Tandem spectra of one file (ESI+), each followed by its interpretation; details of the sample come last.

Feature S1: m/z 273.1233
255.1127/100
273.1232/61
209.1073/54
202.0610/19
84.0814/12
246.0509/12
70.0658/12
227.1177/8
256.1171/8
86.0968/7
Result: Likely formula C15H16N2O3 ([M+H]+, ion C15H17N2O3+). Likely class: Carboxylic acids and derivatives. Elutes at 142 s.

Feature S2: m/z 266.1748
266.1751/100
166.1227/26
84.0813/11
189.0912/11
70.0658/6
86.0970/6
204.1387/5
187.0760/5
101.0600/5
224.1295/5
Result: Peaks explained: 189.0912 C12H13O2+, 166.1227 C10H16NO+, 84.0813 C5H10N+, 70.0658 C4H8N+. The ion is C15H24NO3+. Elutes at 138 s.

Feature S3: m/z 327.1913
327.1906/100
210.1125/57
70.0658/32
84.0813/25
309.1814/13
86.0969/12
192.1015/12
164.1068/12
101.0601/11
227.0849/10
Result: Likely formula C16H26N2O5 ([M+H]+, ion C16H27N2O5+). Elutes at 135 s.

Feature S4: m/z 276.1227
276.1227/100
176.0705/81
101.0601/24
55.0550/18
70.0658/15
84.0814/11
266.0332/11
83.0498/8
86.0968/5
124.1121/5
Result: Peaks explained: 176.0705 C10H10NO2+, 101.0601 C5H9O2+. The ion is C15H18NO4+. Elutes at 137 s.

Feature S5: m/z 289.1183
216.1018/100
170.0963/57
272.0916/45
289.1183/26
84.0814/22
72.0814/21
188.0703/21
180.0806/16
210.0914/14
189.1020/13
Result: Fragments: 272.0916 C15H14NO4+, 216.1018 C13H14NO2+, 188.0703 C11H10NO2+, 170.0963 C12H12N+, 84.0814 C5H10N+, 72.0814 C4H10N+. Likely formula C15H16N2O4 ([M+H]+, ion C15H17N2O4+). Elutes at 134 s.
Candidates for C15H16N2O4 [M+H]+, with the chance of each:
  O=C(O)CCC1NC(C(=O)O)Cc2c1[nH]c1ccccc21: 0.27
  other: 0.73

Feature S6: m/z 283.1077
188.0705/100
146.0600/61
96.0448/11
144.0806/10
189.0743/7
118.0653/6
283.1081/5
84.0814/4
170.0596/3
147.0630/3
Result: The ion is C16H15N2O3+. Elutes at 133 s.
Candidates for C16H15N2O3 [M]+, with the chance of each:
  O=C(O)C(Cc1c[nH]c2ccccc12)[n+]1cccc(O)c1 (in silico): 0.23
  other: 0.77

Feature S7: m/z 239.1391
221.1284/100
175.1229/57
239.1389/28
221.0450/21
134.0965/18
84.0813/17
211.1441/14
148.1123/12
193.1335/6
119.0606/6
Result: The ion is C12H19N2O3+. Elutes at 134 s.

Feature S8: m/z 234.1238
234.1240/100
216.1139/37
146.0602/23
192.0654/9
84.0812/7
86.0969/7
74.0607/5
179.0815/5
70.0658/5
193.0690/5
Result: Peaks explained: 216.1139 C12H14N3O+, 146.0602 C9H8NO+, 86.0969 C5H12N+, 84.0812 C5H10N+. Best ion formula, uncertain: C12H16N3O2+. Elutes at 135 s.

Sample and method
Source: Rattus norvegicus
Mass spectrometer: Q Exactive
Time: time point 1
Latitude and longitude as deposited: 42.06 N, 87.67 W
Extract: methanol-water methanol-water (1:1)
Method: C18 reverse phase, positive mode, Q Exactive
Material: feces
Treatment: control diet
Strain: Sprague Dawley
Dataset: ONR Primary - Stool and Plasma
Keywords: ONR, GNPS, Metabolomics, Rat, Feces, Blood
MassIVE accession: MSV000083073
